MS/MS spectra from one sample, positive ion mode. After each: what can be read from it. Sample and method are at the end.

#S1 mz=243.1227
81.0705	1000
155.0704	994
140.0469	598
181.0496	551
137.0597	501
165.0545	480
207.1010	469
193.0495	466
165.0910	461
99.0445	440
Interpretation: Unknown. Observed at 163 s.

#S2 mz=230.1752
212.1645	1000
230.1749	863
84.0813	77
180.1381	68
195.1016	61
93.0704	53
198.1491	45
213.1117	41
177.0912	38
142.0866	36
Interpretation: Ion formula C12H24NO3+; adduct and structure open. Estimated probability 0.99. Observed at 168 s.

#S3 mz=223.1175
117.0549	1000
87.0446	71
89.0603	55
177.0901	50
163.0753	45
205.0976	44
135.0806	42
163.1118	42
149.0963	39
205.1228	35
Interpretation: Ion C9H19O6+, likely [M+H]+ of C9H18O6; structure open. Estimated probability 0.97. Observed at 169 s.

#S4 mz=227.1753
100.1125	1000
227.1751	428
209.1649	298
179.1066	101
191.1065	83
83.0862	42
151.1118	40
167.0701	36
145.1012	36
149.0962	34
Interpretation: Ion formula C12H23N2O2+; adduct and structure open. Estimated probability 0.99. Observed at 171 s.

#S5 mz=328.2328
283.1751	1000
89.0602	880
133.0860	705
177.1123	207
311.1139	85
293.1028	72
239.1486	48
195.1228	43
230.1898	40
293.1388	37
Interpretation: Ion C14H34NO7+, likely [M+NH4]+ of C14H30O7; structure open. Class: Organooxygen compounds. Estimated probability 0.96. Observed at 173 s.

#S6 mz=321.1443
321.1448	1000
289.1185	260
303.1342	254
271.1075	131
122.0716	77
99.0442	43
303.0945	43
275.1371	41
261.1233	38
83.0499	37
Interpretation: Ion formula C16H21N2O5+; adduct and structure open. Estimated probability 1.00. Observed at 176 s.

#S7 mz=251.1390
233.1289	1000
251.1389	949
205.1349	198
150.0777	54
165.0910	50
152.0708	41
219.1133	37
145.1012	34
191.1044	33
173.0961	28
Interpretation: Ion C13H19N2O3+, likely [M+H]+ of C13H18N2O3; structure open. Estimated probability 0.83. Observed at 178 s.

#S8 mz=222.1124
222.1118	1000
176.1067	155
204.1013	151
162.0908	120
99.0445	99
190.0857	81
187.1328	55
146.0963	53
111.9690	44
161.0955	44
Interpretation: Ion formula C12H16NO3+; adduct and structure open. Estimated probability 0.99. Observed at 179 s.

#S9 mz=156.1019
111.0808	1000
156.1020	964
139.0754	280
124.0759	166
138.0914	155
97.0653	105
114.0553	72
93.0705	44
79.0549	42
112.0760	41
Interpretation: Ion formula C8H14NO2+; adduct and structure open. Estimated probability 1.00. Observed at 184 s.

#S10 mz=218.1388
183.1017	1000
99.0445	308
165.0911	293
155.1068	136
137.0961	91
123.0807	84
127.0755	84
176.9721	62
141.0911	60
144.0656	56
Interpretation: Ion C10H20NO4+, likely [M+NH4]+ of C10H16O4; structure open. Estimated probability 0.97. Observed at 185 s.
Candidates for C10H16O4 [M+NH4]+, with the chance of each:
  6,9-dioxo-decanoic acid, CC(=O)CCC(=O)CCCCC(=O)O (44%)
  none of these (56%)

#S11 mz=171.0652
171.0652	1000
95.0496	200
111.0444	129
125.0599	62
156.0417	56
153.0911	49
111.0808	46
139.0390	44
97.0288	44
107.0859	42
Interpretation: Ion formula C8H11O4+; adduct and structure open. Estimated probability 1.00. Observed at 188 s.

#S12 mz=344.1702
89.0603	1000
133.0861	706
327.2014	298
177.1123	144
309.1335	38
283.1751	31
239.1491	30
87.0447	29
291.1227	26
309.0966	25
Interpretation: Ion C16H26NO7+, likely [M+NH4]+ of C16H22O7; structure open. Estimated probability 0.91. Observed at 192 s.

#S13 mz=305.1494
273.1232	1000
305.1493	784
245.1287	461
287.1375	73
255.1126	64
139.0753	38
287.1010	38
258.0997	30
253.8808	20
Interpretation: Ion C16H21N2O4+, likely [M+H]+ of C16H20N2O4; structure open. Estimated probability 0.93. Observed at 196 s.
Candidates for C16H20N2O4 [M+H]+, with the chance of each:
  Tomaymycin, CC=C1CC2C(OC)Nc3cc(O)c(OC)cc3C(=O)N2C1 (39%)
  none of these (61%)

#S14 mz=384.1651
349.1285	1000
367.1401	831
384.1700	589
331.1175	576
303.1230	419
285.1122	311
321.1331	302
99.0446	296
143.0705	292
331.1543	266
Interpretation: Unknown. Observed at 197 s.

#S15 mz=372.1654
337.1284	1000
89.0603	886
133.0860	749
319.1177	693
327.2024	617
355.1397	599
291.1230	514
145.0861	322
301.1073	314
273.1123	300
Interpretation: Ion C17H26NO8+, likely [M+NH4]+ of C17H22O8; structure open. Estimated probability 0.95. Observed at 197 s.

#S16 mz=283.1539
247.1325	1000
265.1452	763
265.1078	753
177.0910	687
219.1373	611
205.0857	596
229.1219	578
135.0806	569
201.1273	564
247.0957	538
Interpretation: Ion C15H23O5+, likely [M+H]+ of C15H22O5; structure open. Estimated probability 1.00. Observed at 203 s.
Candidates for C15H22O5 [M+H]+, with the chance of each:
  artemisinin, CC1CCC2C(C)C(=O)OC3OC4(C)CCC1C32OO4 (45%)
  CC1CCC2C(C)C(=O)OC23C2OOC(C)(CCC13)O2 (12%)
  Mitibetaimol E, CC1(C)C=CC(=O)C2(C)OC2C(O)CC2(C)OC2C1O (8%)
  CCC1C(=O)OC2OC3(C)CCC4CCCC1C42OO3 (6%)
  none of these (29%)

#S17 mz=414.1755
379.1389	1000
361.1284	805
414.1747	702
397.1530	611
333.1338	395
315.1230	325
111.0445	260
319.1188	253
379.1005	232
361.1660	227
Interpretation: Ion C19H28NO9+, likely [M+NH4]+ of C19H24O9; structure open. Estimated probability 0.93. Observed at 203 s.

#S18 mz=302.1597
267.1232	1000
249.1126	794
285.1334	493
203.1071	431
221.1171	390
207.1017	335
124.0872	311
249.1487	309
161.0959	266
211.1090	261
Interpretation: Ion C14H24NO6+, likely [M+NH4]+ of C14H20O6; structure open. Estimated probability 0.93. Observed at 207 s.

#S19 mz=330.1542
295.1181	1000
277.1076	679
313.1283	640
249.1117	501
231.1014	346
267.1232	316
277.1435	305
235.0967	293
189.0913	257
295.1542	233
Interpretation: Ion C15H24NO7+, likely [M+NH4]+ of C15H20O7; structure open. Estimated probability 0.97. Observed at 207 s.

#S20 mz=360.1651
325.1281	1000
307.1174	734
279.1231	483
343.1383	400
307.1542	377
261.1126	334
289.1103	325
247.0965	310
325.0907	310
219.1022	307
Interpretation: Ion C16H26NO8+, likely [M+NH4]+ of C16H22O8; structure open. Estimated probability 0.93. Observed at 209 s.

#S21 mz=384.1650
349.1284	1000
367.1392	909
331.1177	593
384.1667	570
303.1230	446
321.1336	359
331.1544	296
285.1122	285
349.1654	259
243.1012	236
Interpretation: Ion formula C18H26NO8+; adduct and structure open. Estimated probability 1.00. Observed at 209 s.

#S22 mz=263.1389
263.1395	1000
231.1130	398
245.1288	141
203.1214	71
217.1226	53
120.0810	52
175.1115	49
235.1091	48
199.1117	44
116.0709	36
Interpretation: Ion formula C14H19N2O3+; adduct and structure open. Estimated probability 0.98. Observed at 211 s.

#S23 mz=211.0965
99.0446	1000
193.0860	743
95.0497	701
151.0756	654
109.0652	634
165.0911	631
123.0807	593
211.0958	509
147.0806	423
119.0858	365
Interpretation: Ion C11H15O4+, likely [M+H]+ of C11H14O4; structure open. Estimated probability 0.83. Observed at 212 s.

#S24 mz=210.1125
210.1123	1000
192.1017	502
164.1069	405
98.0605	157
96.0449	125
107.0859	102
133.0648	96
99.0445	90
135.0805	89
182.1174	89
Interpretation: Ion C11H16NO3+, likely [M+H]+ of C11H15NO3; structure open. Estimated probability 0.83. Observed at 212 s.
Candidates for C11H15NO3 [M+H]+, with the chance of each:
  CN1C(=O)C2(C)C3CCC(O3)C2(C)C1=O (39%)
  C=CC1C(O)OC=C2C(=O)N(C)CCC21 (10%)
  1-methyl-2-oxo-1-azaspiro[4.5]dec-6-ene-9-carboxylic acid, CN1C(=O)CCC12C=CCC(C(=O)O)C2 (4%)
  none of these (47%)

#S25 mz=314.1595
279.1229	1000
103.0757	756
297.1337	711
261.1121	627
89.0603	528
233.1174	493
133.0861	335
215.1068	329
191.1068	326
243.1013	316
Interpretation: Ion C15H24NO6+, likely [M+NH4]+ of C15H20O6; structure open. Estimated probability 0.95. Observed at 214 s.

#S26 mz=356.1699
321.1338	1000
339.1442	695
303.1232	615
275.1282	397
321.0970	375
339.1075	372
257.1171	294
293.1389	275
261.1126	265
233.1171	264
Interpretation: Ion C17H26NO7+, likely [M+NH4]+ of C17H22O7; structure open. Estimated probability 0.95. Observed at 219 s.

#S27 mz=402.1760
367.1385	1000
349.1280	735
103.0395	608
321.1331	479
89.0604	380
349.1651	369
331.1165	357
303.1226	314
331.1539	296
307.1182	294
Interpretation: Ion C18H28NO9+, likely [M+NH4]+ of C18H24O9; structure open. Estimated probability 0.95. Observed at 220 s.

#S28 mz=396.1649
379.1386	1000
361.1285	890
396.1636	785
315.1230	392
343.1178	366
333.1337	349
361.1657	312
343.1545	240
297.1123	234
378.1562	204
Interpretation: Ion formula C19H26NO8+; adduct and structure open. Estimated probability 1.00. Observed at 221 s.

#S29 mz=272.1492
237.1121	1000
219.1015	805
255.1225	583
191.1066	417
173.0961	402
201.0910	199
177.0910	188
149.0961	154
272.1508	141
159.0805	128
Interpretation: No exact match. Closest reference: a known compound, C=C1C(=O)OC2C1CCC(C)C1(CCC(=O)O1)C2(C)O ([M+NH4]+ 298.1649), shifted by -26.0157 (-C2H2). Formula C13H18O5, [M+NH4]+. The scaffold is a hypothesis. Observed at 223 s.

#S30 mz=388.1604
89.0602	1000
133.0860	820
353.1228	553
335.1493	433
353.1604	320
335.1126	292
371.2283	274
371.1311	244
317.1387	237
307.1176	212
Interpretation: Ion C17H26NO9+, likely [M+NH4]+ of C17H22O9; structure open. Estimated probability 0.94. Observed at 223 s.

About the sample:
Source given for the study: environmental samples
MS platform: Q Exactive
Preparation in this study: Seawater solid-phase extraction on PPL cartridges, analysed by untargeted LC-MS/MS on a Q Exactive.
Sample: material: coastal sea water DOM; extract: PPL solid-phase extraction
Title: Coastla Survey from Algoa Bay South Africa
